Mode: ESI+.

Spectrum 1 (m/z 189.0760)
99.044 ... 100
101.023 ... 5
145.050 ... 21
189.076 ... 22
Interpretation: Ion formula probably C8H13O5+. Eluted at 33 s.
Possible structures (probability): 1,4,7-trioxacycloundecane-8,11-dione, O=C1CCC(=O)OCCOCCO1 as [M+H]+ 0.30; bis(2-hydroxyethyl) butanedioate, O=C(CCC(=O)OCCO)OCCO as [M+H-H2O]+ 0.09; other 0.61
Assigned peaks: m/z 99.044 C5H7O2+ loss of C3H6O3; m/z 101.023 C4H5O3+ loss of C4H8O2; m/z 145.050 C6H9O4+ loss of C2H4O; m/z 189.076 precursor

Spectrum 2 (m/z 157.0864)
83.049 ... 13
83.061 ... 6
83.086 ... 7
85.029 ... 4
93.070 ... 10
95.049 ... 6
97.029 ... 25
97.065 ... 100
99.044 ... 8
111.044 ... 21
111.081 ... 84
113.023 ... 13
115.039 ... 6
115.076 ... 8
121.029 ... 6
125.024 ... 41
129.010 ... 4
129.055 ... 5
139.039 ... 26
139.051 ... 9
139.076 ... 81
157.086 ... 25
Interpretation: The ion is C8H13O3+. Eluted at 29 s.
Assigned peaks: m/z 83.049 C5H7O+ loss of C3H6O2; m/z 83.086 C6H11+ loss of C2H2O3; m/z 85.029 C4H5O2+ loss of C4H8O; m/z 93.070 C7H9+ loss of CH2O2 + H2O; m/z 95.049 C6H7O+ loss of C2H6O2; m/z 97.029 C5H5O2+ loss of C3H8O; m/z 97.065 C6H9O+ loss of C2H4O2; m/z 99.044 C5H7O2+ loss of C3H6O; m/z 111.044 C6H7O2+ loss of C2H6O; m/z 111.081 C7H11O+ loss of CH2O2; m/z 113.023 C5H5O3+ loss of C3H8; m/z 115.039 C5H7O3+ loss of C3H6; m/z 115.076 C6H11O2+ loss of C2H2O; m/z 129.055 C6H9O3+ loss of C2H4; m/z 139.076 C8H11O2+ loss of H2O; m/z 157.086 precursor

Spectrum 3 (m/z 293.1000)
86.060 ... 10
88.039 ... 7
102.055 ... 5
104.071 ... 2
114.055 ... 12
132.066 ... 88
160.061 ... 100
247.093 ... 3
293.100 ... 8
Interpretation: C10H16N2O8, seen as [M+H]+; assigned to EDTA, O=C(O)CN(CCN(CC(=O)O)CC(=O)O)CC(=O)O. Likely class: Carboxylic acids and derivatives. Eluted at 22 s.
Possible structures for C10H16N2O8 [M+H]+ (probability): EDTA, O=C(O)CN(CCN(CC(=O)O)CC(=O)O)CC(=O)O 0.94; other 0.06
Assigned peaks: m/z 86.060 C4H8NO+; m/z 88.039 C3H6NO2+; m/z 102.055 C4H8NO2+; m/z 114.055 C5H8NO2+; m/z 132.066 C5H10NO3+; m/z 160.061 C6H10NO4+ (piece *CCN(CC(=O)O)CC(=O)O); m/z 293.100 precursor

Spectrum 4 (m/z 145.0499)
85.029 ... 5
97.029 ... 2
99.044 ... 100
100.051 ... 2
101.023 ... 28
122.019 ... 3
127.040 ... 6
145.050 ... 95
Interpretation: The ion is C6H9O4+. Eluted at 28 s.
Assigned peaks: m/z 85.029 C4H5O2+ loss of C2H4O2; m/z 99.044 C5H7O2+ loss of CH2O2; m/z 101.023 C4H5O3+ loss of C2H4O; m/z 127.040 C6H7O3+ loss of H2O; m/z 145.050 precursor

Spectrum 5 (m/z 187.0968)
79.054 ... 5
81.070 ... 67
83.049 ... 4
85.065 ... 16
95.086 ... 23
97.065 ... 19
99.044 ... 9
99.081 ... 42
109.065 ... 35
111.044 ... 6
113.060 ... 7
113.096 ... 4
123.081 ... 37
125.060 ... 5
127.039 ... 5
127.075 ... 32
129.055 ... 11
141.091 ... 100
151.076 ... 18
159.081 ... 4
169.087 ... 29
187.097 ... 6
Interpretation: Level 3: related to the [M+H-H2O]+ ion of Sebacic acid, O=C(O)CCCCCCCCC(=O)O, with +O -CH2 (+1.9793 Da). (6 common, 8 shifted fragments) That gives C9H15O4+. Treat the relationship as a lead only. Eluted at 49 s.
Assigned peaks: m/z 79.054 C6H7+; m/z 81.070 C6H9+; m/z 83.049 C5H7O+; m/z 85.065 C5H9O+; m/z 95.086 C7H11+ loss of C2H4O4; m/z 97.065 C6H9O+ loss of C3H6O3; m/z 99.044 C5H7O2+ loss of C4H8O2; m/z 99.081 C6H11O+ loss of C3H4O3; m/z 109.065 C7H9O+ loss of C2H6O3; m/z 113.096 C7H13O+ loss of C2H2O3; m/z 123.081 C8H11O+ loss of CH2O2 + H2O; m/z 141.091 C8H13O2+ loss of CH2O2; m/z 151.076 C9H11O2+ loss of 2 H2O; m/z 169.087 C9H13O3+ loss of H2O; m/z 187.097 precursor

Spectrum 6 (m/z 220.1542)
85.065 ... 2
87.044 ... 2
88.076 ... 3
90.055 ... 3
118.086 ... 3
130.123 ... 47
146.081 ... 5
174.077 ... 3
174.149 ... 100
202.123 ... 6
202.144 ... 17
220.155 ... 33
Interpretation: Ion C10H22NO4+, likely [M+H]+ of C10H21NO4; structure open. Likely class: Carboxylic acids and derivatives. Eluted at 31 s.
Assigned peaks: m/z 130.123 C7H16NO+ loss of C3H6O3; m/z 146.081 C6H12NO3+ loss of C4H10O; m/z 174.149 C9H20NO2+ loss of CH2O2; m/z 202.144 C10H20NO3+ loss of H2O; m/z 220.155 precursor

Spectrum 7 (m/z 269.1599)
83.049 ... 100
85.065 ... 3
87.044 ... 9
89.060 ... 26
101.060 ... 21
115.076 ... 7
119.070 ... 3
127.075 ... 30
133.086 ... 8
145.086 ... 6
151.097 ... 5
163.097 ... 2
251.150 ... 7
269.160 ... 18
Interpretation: Ion C11H25O7+, likely [M+H]+ of C11H24O7; structure open. Likely class: Organooxygen compounds. Eluted at 35 s.
Possible structures for C11H24O7 [M+H]+ (probability): OCCOCCOCCOCC(CO)(CO)CO 0.14; OCCOCC(CO)(COCCO)COCCO 0.03; OCCOCCC(O)C(O)(CO)CCOCCO 0.03; other 0.80
Assigned peaks: m/z 83.049 C5H7O+; m/z 87.044 C4H7O2+; m/z 89.060 C4H9O2+; m/z 101.060 C5H9O2+; m/z 115.076 C6H11O2+; m/z 127.075 C7H11O2+; m/z 133.086 C6H13O3+; m/z 145.086 C7H13O3+; m/z 151.097 C6H15O4+; m/z 251.150 C11H23O6+ loss of H2O; m/z 269.160 precursor

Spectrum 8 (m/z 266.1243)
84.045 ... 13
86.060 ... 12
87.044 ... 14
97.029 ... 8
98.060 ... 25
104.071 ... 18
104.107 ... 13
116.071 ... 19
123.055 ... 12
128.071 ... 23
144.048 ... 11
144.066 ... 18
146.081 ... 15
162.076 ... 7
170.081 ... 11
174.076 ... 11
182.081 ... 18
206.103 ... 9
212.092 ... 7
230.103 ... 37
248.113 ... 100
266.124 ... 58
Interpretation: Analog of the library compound (O=CC(NCC(O)C(O)CO)C(O)C(O)C(O)CO); mass difference -18.0106, -H2O. (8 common, 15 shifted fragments) That gives C10H20NO7+. The formula is firmer than the structure. Eluted at 22 s.
Assigned peaks: m/z 84.045 C4H6NO+; m/z 86.060 C4H8NO+; m/z 87.044 C4H7O2+; m/z 97.029 C5H5O2+; m/z 98.060 C5H8NO+; m/z 104.071 C4H10NO2+; m/z 116.071 C5H10NO2+; m/z 128.071 C6H10NO2+; m/z 144.066 C6H10NO3+; m/z 146.081 C6H12NO3+; m/z 170.081 C8H12NO3+ loss of C2H8O4; m/z 174.076 C7H12NO4+ loss of C3H8O3; m/z 182.081 C9H12NO3+ loss of CH8O4; m/z 212.092 C10H14NO4+ loss of 3 H2O; m/z 230.103 C10H16NO5+ loss of 2 H2O; m/z 248.113 C10H18NO6+ loss of H2O; m/z 266.124 precursor

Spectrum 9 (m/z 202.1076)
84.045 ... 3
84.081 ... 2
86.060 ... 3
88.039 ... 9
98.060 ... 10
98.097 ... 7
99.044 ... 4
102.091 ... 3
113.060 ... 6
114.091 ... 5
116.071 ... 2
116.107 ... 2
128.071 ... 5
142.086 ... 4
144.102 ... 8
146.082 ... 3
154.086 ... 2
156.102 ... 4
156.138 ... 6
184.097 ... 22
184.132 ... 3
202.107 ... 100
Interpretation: The ion is C9H16NO4+. Eluted at 31 s.
Assigned peaks: m/z 84.045 C4H6NO+; m/z 84.081 C5H10N+; m/z 86.060 C4H8NO+; m/z 88.039 C3H6NO2+; m/z 98.060 C5H8NO+; m/z 98.097 C6H12N+; m/z 99.044 C5H7O2+; m/z 102.091 C5H12NO+; m/z 113.060 C6H9O2+ loss of C3H7NO2; m/z 114.091 C6H12NO+ loss of C3H4O3; m/z 116.071 C5H10NO2+ loss of C4H6O2; m/z 116.107 C6H14NO+ loss of C3H2O3; m/z 128.071 C6H10NO2+ loss of C3H6O2; m/z 142.086 C7H12NO2+ loss of C2H4O2; m/z 144.102 C7H14NO2+ loss of C2H2O2; m/z 146.082 C6H12NO3+ loss of C3H4O; m/z 154.086 C8H12NO2+ loss of CH4O2; m/z 156.102 C8H14NO2+ loss of CH2O2; m/z 184.097 C9H14NO3+ loss of H2O; m/z 202.107 precursor

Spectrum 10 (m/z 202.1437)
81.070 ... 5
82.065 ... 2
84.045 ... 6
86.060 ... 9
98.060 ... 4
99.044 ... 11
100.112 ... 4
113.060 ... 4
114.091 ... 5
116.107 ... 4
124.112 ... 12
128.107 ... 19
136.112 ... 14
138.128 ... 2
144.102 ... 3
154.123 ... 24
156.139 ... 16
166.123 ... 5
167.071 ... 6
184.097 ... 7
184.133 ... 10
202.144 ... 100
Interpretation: The ion is C10H20NO3+. Eluted at 38 s.
Assigned peaks: m/z 81.070 C6H9+; m/z 82.065 C5H8N+; m/z 84.045 C4H6NO+; m/z 86.060 C4H8NO+; m/z 98.060 C5H8NO+; m/z 99.044 C5H7O2+; m/z 100.112 C6H14N+; m/z 113.060 C6H9O2+ loss of C4H11NO; m/z 114.091 C6H12NO+ loss of C4H8O2; m/z 116.107 C6H14NO+ loss of C4H6O2; m/z 124.112 C8H14N+ loss of C2H6O3; m/z 128.107 C7H14NO+ loss of C3H6O2; m/z 136.112 C9H14N+ loss of CH6O3; m/z 138.128 C9H16N+ loss of CH2O2 + H2O; m/z 144.102 C7H14NO2+ loss of C3H6O; m/z 154.123 C9H16NO+ loss of CH4O2; m/z 156.139 C9H18NO+ loss of CH2O2; m/z 166.123 C10H16NO+ loss of 2 H2O; m/z 184.133 C10H18NO2+ loss of H2O; m/z 202.144 precursor

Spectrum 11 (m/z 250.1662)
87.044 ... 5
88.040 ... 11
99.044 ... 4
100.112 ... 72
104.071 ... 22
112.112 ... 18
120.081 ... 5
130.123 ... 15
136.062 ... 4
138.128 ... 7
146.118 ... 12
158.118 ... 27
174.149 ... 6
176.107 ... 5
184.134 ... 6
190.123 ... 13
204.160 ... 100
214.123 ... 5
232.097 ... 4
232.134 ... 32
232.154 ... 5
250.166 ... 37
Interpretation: Ion C11H24NO5+, likely [M+H]+ of C11H23NO5; structure open. Likely class: Carboxylic acids and derivatives. Eluted at 40 s.
Possible structures for C11H23NO5 [M+H]+ (probability): CCCCCC(NCC(O)C(O)CO)C(=O)O (in silico) 0.09; CCCCCC(NC(CO)(CO)CO)C(=O)O (in silico) 0.03; other 0.88
Assigned peaks: m/z 87.044 C4H7O2+; m/z 88.040 C3H6NO2+; m/z 99.044 C5H7O2+; m/z 100.112 C6H14N+; m/z 104.071 C4H10NO2+; m/z 112.112 C7H14N+; m/z 120.081 C8H10N+; m/z 130.123 C7H16NO+; m/z 138.128 C9H16N+; m/z 146.118 C7H16NO2+; m/z 158.118 C8H16NO2+ loss of C3H8O3; m/z 174.149 C9H20NO2+ loss of C2H4O3; m/z 184.134 C10H18NO2+ loss of CH6O3; m/z 204.160 C10H22NO3+ loss of CH2O2; m/z 232.154 C11H22NO4+ loss of H2O; m/z 250.166 precursor

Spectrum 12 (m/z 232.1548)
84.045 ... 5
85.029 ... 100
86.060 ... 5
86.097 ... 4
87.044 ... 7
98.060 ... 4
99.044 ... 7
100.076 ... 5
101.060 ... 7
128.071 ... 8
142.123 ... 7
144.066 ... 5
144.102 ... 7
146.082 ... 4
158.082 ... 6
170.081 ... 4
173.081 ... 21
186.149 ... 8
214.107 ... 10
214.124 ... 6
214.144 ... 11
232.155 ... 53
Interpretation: [M+H]+ of CAR 4:0, C11H21NO4 (rule-based lipid annotation). The spectrum gives chain length, not branching or attachment site. Eluted at 41 s.
Assigned peaks: m/z 84.045 C4H6NO+; m/z 85.029 C4H5O2+; m/z 86.060 C4H8NO+; m/z 86.097 C5H12N+; m/z 87.044 C4H7O2+; m/z 98.060 C5H8NO+; m/z 99.044 C5H7O2+; m/z 100.076 C5H10NO+; m/z 101.060 C5H9O2+; m/z 128.071 C6H10NO2+; m/z 142.123 C8H16NO+ loss of C3H6O3; m/z 144.066 C6H10NO3+ loss of C5H12O; m/z 144.102 C7H14NO2+ loss of C4H8O2; m/z 146.082 C6H12NO3+ loss of C5H10O; m/z 158.082 C7H12NO3+ loss of C4H10O; m/z 170.081 C8H12NO3+ loss of C3H10O; m/z 173.081 C8H13O4+ loss of C3H9N; m/z 186.149 C10H20NO2+ loss of CH2O2; m/z 214.144 C11H20NO3+ loss of H2O; m/z 232.155 precursor

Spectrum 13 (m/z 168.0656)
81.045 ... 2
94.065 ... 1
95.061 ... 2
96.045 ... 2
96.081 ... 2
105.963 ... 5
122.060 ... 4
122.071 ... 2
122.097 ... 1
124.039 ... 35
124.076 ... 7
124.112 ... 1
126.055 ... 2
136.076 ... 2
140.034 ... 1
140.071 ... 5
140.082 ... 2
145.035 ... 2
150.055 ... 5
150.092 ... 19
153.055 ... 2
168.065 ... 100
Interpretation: The ion is C8H10NO3+. May be an in-source fragment. Eluted at 27 s.
Assigned peaks: m/z 96.045 C5H6NO+ loss of C3H4O2; m/z 96.081 C6H10N+ loss of C2O3; m/z 122.060 C7H8NO+ loss of CH2O2; m/z 124.039 C6H6NO2+ loss of C2H4O; m/z 124.076 C7H10NO+ loss of CO2; m/z 126.055 C6H8NO2+ loss of C2H2O; m/z 140.071 C7H10NO2+ loss of CO; m/z 150.055 C8H8NO2+ loss of H2O; m/z 168.065 precursor

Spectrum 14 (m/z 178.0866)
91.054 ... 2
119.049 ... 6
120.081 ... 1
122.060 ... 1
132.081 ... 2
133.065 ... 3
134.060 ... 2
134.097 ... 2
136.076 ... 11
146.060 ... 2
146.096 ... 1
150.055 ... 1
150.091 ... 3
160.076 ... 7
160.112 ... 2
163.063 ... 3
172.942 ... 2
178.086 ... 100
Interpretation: Ion C10H12NO2+, likely [M+H]+ of C10H11NO2; structure open. Eluted at 38 s.
Possible structures for C10H11NO2 [M+H]+ (probability): 5-Hydroxytryptophol, OCCc1c[nH]c2ccc(O)cc12 0.14; other 0.86
Assigned peaks: m/z 91.054 C7H7+ loss of C3H5NO2; m/z 119.049 C8H7O+ loss of C2H5NO; m/z 120.081 C8H10N+ loss of C2H2O2; m/z 122.060 C7H8NO+ loss of C3H4O; m/z 132.081 C9H10N+ loss of CH2O2; m/z 133.065 C9H9O+ loss of CH3NO; m/z 134.060 C8H8NO+ loss of C2H4O; m/z 134.097 C9H12N+ loss of CO2; m/z 136.076 C8H10NO+ loss of C2H2O; m/z 146.060 C9H8NO+ loss of CH4O; m/z 150.055 C8H8NO2+ loss of C2H4; m/z 150.091 C9H12NO+ loss of CO; m/z 160.076 C10H10NO+ loss of H2O; m/z 163.063 C9H9NO2+•; m/z 178.086 precursor

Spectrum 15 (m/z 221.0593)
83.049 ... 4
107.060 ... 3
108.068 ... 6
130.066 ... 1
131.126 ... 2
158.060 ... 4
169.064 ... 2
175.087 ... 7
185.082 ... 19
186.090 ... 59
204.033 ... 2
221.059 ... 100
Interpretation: The ion is C10H10ClN4+. Eluted at 35 s.
Assigned peaks: m/z 107.060 C6H7N2+; m/z 185.082 C10H9N4+ loss of HCl; m/z 186.090 C10H10N4+•; m/z 221.059 precursor

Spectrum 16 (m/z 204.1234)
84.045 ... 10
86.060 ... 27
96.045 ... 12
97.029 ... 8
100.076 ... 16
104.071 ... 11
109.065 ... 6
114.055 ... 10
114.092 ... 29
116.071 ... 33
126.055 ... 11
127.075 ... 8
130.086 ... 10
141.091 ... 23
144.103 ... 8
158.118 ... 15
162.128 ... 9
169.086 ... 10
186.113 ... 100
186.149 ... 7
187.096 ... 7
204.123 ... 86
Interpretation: The ion is C9H18NO4+. Eluted at 43 s.
Assigned peaks: m/z 84.045 C4H6NO+; m/z 86.060 C4H8NO+; m/z 96.045 C5H6NO+; m/z 97.029 C5H5O2+; m/z 100.076 C5H10NO+; m/z 104.071 C4H10NO2+; m/z 109.065 C7H9O+ loss of C2H9NO3; m/z 114.055 C5H8NO2+ loss of C4H10O2; m/z 114.092 C6H12NO+ loss of C3H6O3; m/z 116.071 C5H10NO2+ loss of C4H8O2; m/z 126.055 C6H8NO2+ loss of C3H10O2; m/z 127.075 C7H11O2+ loss of C2H7NO2; m/z 130.086 C6H12NO2+ loss of C3H6O2; m/z 141.091 C8H13O2+ loss of CH5NO2; m/z 144.103 C7H14NO2+ loss of C2H4O2; m/z 158.118 C8H16NO2+ loss of CH2O2; m/z 169.086 C9H13O3+ loss of H2O + NH3; m/z 186.113 C9H16NO3+ loss of H2O; m/z 187.096 C9H15O4+ loss of NH3; m/z 204.123 precursor

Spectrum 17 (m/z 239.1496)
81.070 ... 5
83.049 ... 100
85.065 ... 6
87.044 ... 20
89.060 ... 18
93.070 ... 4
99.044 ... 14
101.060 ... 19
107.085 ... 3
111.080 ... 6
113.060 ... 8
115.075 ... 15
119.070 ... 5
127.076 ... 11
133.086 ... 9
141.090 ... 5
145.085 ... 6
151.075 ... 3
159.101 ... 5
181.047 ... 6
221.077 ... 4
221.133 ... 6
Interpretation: Ion C10H23O6+, likely [M+H]+ of C10H22O6; structure open. Eluted at 36 s.
Assigned peaks: m/z 81.070 C6H9+; m/z 83.049 C5H7O+; m/z 85.065 C5H9O+; m/z 87.044 C4H7O2+; m/z 89.060 C4H9O2+; m/z 99.044 C5H7O2+; m/z 101.060 C5H9O2+; m/z 111.080 C7H11O+; m/z 113.060 C6H9O2+; m/z 115.075 C6H11O2+; m/z 119.070 C5H11O3+; m/z 127.076 C7H11O2+; m/z 133.086 C6H13O3+; m/z 141.090 C8H13O2+ loss of C2H10O4; m/z 145.085 C7H13O3+ loss of C3H10O3; m/z 159.101 C8H15O3+ loss of C2H8O3

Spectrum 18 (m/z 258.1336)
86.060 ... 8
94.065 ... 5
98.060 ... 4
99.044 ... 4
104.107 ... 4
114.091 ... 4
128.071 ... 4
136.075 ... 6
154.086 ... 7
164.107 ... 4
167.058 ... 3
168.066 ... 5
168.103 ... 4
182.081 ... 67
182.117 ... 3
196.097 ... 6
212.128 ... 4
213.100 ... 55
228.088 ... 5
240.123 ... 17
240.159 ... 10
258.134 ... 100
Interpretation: Ion C12H20NO5+, likely [M+H]+ of C12H19NO5; structure open. Eluted at 33 s.
Assigned peaks: m/z 86.060 C4H8NO+; m/z 94.065 C6H8N+; m/z 98.060 C5H8NO+; m/z 99.044 C5H7O2+; m/z 104.107 C5H14NO+; m/z 114.091 C6H12NO+; m/z 128.071 C6H10NO2+; m/z 136.075 C8H10NO+; m/z 154.086 C8H12NO2+; m/z 164.107 C10H14NO+ loss of C2H6O4; m/z 168.066 C8H10NO3+ loss of C4H10O2; m/z 168.103 C9H14NO2+ loss of C3H6O3; m/z 182.081 C9H12NO3+ loss of C3H8O2; m/z 196.097 C10H14NO3+ loss of C2H6O2; m/z 212.128 C11H18NO3+ loss of CH2O2; m/z 213.100 C10H15NO4+•; m/z 228.088 C10H14NO5+ loss of C2H6; m/z 240.123 C12H18NO4+ loss of H2O; m/z 258.134 precursor

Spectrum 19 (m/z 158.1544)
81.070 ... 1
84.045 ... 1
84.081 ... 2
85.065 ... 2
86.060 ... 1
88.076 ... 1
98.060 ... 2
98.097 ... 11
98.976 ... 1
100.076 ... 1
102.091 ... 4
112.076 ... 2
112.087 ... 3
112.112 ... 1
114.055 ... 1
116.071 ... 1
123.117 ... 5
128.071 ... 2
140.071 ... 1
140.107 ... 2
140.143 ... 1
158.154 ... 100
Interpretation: Ion C9H20NO+, likely [M+H]+ of C9H19NO; structure open. Eluted at 24 s.
Assigned peaks: m/z 81.070 C6H9+ loss of C3H11NO; m/z 84.081 C5H10N+ loss of C4H10O; m/z 85.065 C5H9O+ loss of C4H11N; m/z 86.060 C4H8NO+ loss of C5H12; m/z 88.076 C4H10NO+ loss of C5H10; m/z 98.097 C6H12N+ loss of C3H8O; m/z 100.076 C5H10NO+ loss of C4H10; m/z 102.091 C5H12NO+ loss of C4H8; m/z 112.112 C7H14N+ loss of C2H6O; m/z 123.117 C9H15+ loss of H2O + NH3; m/z 140.143 C9H18N+ loss of H2O; m/z 158.154 precursor

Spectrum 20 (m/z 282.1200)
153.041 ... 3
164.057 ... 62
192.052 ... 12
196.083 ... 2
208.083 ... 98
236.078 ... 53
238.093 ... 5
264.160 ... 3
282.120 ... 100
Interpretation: Ion C11H16N5O4+, likely [M+H]+ of C11H15N5O4; structure open. Likely class: Imidazopyrimidines. Eluted at 38 s.
Assigned peaks: m/z 164.057 C6H6N5O+; m/z 192.052 C7H6N5O2+ loss of C4H10O2; m/z 208.083 C8H10N5O2+ loss of C3H6O2; m/z 236.078 C9H10N5O3+ loss of C2H6O; m/z 238.093 C9H12N5O3+ loss of C2H4O; m/z 282.120 precursor

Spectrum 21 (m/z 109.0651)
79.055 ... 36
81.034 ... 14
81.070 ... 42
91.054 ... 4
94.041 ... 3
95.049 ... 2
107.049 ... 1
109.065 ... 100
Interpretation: The ion is C7H9O+. Eluted at 45 s.
Assigned peaks: m/z 79.055 C6H7+ loss of CH2O; m/z 81.034 C5H5O+ loss of C2H4; m/z 81.070 C6H9+ loss of CO; m/z 91.054 C7H7+ loss of H2O; m/z 95.049 C6H7O+ loss of CH2; m/z 109.065 precursor

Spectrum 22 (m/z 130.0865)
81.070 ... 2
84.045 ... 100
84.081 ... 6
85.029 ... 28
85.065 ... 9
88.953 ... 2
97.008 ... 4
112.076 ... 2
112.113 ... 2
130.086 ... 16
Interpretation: The ion is C6H12NO2+. Eluted at 39 s.
Assigned peaks: m/z 84.045 C4H6NO+ loss of C2H6O; m/z 84.081 C5H10N+ loss of CH2O2; m/z 85.029 C4H5O2+ loss of C2H7N; m/z 85.065 C5H9O+ loss of CH3NO; m/z 130.086 precursor

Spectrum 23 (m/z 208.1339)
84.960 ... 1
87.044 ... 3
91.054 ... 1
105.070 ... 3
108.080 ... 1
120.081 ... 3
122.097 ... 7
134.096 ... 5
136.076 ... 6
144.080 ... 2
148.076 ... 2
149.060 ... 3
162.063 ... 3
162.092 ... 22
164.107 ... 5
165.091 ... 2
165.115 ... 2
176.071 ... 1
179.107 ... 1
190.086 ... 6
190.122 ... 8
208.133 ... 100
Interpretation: The ion is C12H18NO2+. Eluted at 46 s.
Assigned peaks: m/z 87.044 C4H7O2+; m/z 91.054 C7H7+; m/z 105.070 C8H9+; m/z 108.080 C7H10N+; m/z 120.081 C8H10N+ loss of C4H8O2; m/z 122.097 C8H12N+ loss of C4H6O2; m/z 134.096 C9H12N+ loss of C3H6O2; m/z 136.076 C8H10NO+ loss of C4H8O; m/z 144.080 C10H10N+ loss of C2H8O2; m/z 148.076 C9H10NO+ loss of C3H8O; m/z 149.060 C9H9O2+ loss of C3H9N; m/z 162.092 C10H12NO+ loss of C2H6O; m/z 164.107 C10H14NO+ loss of C2H4O; m/z 165.091 C10H13O2+ loss of C2H5N; m/z 179.107 C11H15O2+ loss of CH3N; m/z 190.122 C12H16NO+ loss of H2O; m/z 208.133 precursor

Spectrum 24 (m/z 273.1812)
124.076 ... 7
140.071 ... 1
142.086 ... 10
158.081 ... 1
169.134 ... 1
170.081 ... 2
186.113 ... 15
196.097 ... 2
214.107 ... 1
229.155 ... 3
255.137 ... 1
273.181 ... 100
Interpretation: The ion is C13H25N2O4+. Eluted at 25 s.
Assigned peaks: m/z 124.076 C7H10NO+; m/z 140.071 C7H10NO2+; m/z 142.086 C7H12NO2+; m/z 158.081 C7H12NO3+; m/z 170.081 C8H12NO3+; m/z 186.113 C9H16NO3+ loss of C4H9NO; m/z 196.097 C10H14NO3+ loss of C3H11NO; m/z 214.107 C10H16NO4+ loss of C3H9N; m/z 229.155 C11H21N2O3+ loss of C2H4O; m/z 273.181 precursor

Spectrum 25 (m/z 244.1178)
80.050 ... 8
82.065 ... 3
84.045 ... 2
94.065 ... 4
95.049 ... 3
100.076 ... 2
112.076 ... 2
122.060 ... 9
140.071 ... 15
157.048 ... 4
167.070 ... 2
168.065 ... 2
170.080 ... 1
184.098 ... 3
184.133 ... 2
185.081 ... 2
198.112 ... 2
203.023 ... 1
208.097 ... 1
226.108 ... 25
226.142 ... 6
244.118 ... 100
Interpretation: The ion is C11H18NO5+. Eluted at 45 s.
Assigned peaks: m/z 80.050 C5H6N+; m/z 82.065 C5H8N+; m/z 84.045 C4H6NO+; m/z 94.065 C6H8N+; m/z 95.049 C6H7O+; m/z 100.076 C5H10NO+; m/z 112.076 C6H10NO+; m/z 122.060 C7H8NO+; m/z 140.071 C7H10NO2+; m/z 167.070 C9H11O3+ loss of C2H7NO2; m/z 168.065 C8H10NO3+ loss of C3H8O2; m/z 184.098 C9H14NO3+ loss of C2H4O2; m/z 185.081 C9H13O4+ loss of C2H5NO; m/z 198.112 C10H16NO3+ loss of CH2O2; m/z 208.097 C11H14NO3+ loss of 2 H2O; m/z 226.108 C11H16NO4+ loss of H2O; m/z 244.118 precursor

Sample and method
Study organism: Homo sapiens
MS platform: Q Exactive
Material: surface swab
Setting: house
Extract: ethanol
Study: Homechem LCMS data
Keywords: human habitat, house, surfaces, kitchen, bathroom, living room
